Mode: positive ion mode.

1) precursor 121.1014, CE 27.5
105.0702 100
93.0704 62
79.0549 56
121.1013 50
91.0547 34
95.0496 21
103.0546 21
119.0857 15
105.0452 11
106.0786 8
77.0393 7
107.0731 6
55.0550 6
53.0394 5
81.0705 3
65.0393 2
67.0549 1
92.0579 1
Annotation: Composition C9H13+; not identified further. Likely class: Benzene and substituted derivatives. Estimated probability 1.00.
Peak assignments: 53.0394 = C4H5+; 55.0550 = C4H7+; 77.0393 = C6H5+; 79.0549 = C6H7+; 91.0547 = C7H7+; 93.0704 = C7H9+; 105.0702 = C8H9+; 121.1013 = C9H13+ precursor

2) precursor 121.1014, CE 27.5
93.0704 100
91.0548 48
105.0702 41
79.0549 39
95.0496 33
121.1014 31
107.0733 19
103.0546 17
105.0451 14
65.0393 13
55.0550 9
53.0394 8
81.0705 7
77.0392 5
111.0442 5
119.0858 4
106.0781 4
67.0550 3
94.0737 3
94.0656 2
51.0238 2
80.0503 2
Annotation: Composition C9H13+; not identified further. Estimated probability 0.96.
Peak assignments: 53.0394 = C4H5+; 55.0550 = C4H7+; 65.0393 = C5H5+; 77.0392 = C6H5+; 79.0549 = C6H7+; 81.0705 = C6H9+; 91.0548 = C7H7+; 93.0704 = C7H9+; 105.0702 = C8H9+; 121.1014 = C9H13+ precursor

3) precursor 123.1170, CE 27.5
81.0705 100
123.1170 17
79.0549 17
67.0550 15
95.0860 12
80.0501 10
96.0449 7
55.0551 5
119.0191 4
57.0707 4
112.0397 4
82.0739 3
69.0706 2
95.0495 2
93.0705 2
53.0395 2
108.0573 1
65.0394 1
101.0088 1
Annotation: Composition C9H15+; not identified further. Estimated probability 1.00.
Peak assignments: 55.0551 = C4H7+; 67.0550 = C5H7+; 79.0549 = C6H7+; 81.0705 = C6H9+; 95.0860 = C7H11+; 123.1170 = C9H15+ precursor

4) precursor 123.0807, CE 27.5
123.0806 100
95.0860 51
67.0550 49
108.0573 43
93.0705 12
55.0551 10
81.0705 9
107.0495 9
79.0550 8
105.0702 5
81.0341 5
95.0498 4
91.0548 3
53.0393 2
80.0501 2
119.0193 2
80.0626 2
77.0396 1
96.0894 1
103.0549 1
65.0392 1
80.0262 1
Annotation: Composition C8H11O+; not identified further. Estimated probability 1.00.
Peak assignments: 53.0393 = C4H5+; 55.0551 = C4H7+; 67.0550 = C5H7+; 79.0550 = C6H7+; 81.0341 = C5H5O+; 81.0705 = C6H9+; 91.0548 = C7H7+; 93.0705 = C7H9+; 95.0498 = C6H7O+; 95.0860 = C7H11+; 105.0702 = C8H9+; 107.0495 = C7H7O+; 108.0573 = C7H8O+•; 123.0806 = C8H11O+ precursor

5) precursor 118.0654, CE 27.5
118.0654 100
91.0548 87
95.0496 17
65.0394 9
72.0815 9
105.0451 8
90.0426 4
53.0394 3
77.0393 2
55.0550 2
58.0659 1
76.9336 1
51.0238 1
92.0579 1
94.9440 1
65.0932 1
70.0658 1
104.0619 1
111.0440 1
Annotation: Composition C8H8N+; not identified further. Estimated probability 1.00.
Peak assignments: 65.0394 = C5H5+; 91.0548 = C7H7+; 118.0654 = C8H8N+ precursor

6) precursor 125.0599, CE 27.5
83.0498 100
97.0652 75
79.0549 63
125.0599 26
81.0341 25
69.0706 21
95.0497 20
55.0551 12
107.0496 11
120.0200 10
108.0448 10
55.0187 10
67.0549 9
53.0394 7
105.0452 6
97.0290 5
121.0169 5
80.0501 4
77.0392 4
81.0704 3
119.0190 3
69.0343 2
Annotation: Composition C7H9O2+; not identified further. Estimated probability 1.00.
Peak assignments: 53.0394 = C4H5+; 55.0187 = C3H3O+; 55.0551 = C4H7+; 67.0549 = C5H7+; 69.0706 = C5H9+; 77.0392 = C6H5+; 79.0549 = C6H7+; 81.0341 = C5H5O+; 83.0498 = C5H7O+; 95.0497 = C6H7O+; 97.0290 = C5H5O2+; 97.0652 = C6H9O+; 107.0496 = C7H7O+; 125.0599 = C7H9O2+ precursor

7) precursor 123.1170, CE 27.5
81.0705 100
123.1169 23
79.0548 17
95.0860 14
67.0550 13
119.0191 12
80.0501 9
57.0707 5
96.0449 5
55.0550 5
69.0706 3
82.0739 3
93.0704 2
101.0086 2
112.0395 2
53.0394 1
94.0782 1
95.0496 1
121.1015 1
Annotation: Composition C9H15+; not identified further. Estimated probability 1.00.
Peak assignments: 55.0550 = C4H7+; 57.0707 = C4H9+; 67.0550 = C5H7+; 79.0548 = C6H7+; 81.0705 = C6H9+; 95.0860 = C7H11+; 123.1169 = C9H15+ precursor

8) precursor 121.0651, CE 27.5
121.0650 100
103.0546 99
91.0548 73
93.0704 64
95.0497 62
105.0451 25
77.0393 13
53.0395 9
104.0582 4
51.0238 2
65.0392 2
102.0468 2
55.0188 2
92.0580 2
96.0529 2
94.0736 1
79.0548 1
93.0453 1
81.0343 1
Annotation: Composition C8H9O+; not identified further. Estimated probability 1.00.
Peak assignments: 53.0395 = C4H5+; 77.0393 = C6H5+; 91.0548 = C7H7+; 93.0704 = C7H9+; 95.0497 = C6H7O+; 103.0546 = C8H7+; 121.0650 = C8H9O+ precursor

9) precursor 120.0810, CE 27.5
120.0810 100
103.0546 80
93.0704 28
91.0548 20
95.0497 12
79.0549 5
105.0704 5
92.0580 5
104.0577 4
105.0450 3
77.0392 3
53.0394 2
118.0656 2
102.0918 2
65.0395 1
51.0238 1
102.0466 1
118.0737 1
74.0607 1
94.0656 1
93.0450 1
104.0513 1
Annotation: Composition C8H10N+; not identified further. Estimated probability 1.00.
Peak assignments: 79.0549 = C6H7+; 91.0548 = C7H7+; 93.0704 = C7H9+; 103.0546 = C8H7+; 120.0810 = C8H10N+ precursor

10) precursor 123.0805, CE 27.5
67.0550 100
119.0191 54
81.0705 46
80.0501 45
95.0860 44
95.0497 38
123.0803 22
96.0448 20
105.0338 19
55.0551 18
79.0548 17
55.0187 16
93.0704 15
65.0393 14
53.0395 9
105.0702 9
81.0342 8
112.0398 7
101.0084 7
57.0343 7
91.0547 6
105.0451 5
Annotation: Ion C8H11O+, likely [M+H]+ of C8H10O; structure open. Estimated probability 0.94.
Peak assignments: 53.0395 = C4H5+; 55.0187 = C3H3O+; 55.0551 = C4H7+; 57.0343 = C3H5O+; 65.0393 = C5H5+; 67.0550 = C5H7+; 79.0548 = C6H7+; 81.0342 = C5H5O+; 81.0705 = C6H9+; 91.0547 = C7H7+; 93.0704 = C7H9+; 95.0497 = C6H7O+; 95.0860 = C7H11+; 105.0702 = C8H9+; 123.0803 = C8H11O+ precursor

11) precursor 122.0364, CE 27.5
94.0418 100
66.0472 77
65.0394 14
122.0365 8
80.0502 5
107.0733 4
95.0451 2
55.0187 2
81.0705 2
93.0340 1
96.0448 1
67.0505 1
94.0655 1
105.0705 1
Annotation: Unknown.

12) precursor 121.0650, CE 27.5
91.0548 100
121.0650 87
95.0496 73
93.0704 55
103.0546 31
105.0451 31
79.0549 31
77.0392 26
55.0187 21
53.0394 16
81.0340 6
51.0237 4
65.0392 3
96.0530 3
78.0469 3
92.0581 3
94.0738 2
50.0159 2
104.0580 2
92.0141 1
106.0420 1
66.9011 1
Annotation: Composition C8H9O+; not identified further. Likely class: Benzene and substituted derivatives. Estimated probability 1.00.
Peak assignments: 51.0237 = C4H3+; 53.0394 = C4H5+; 55.0187 = C3H3O+; 77.0392 = C6H5+; 79.0549 = C6H7+; 81.0340 = C5H5O+; 91.0548 = C7H7+; 93.0704 = C7H9+; 95.0496 = C6H7O+; 103.0546 = C8H7+; 121.0650 = C8H9O+ precursor

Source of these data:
Study organism: Leonurus japonicus
MS platform: Q Exactive
Dataset: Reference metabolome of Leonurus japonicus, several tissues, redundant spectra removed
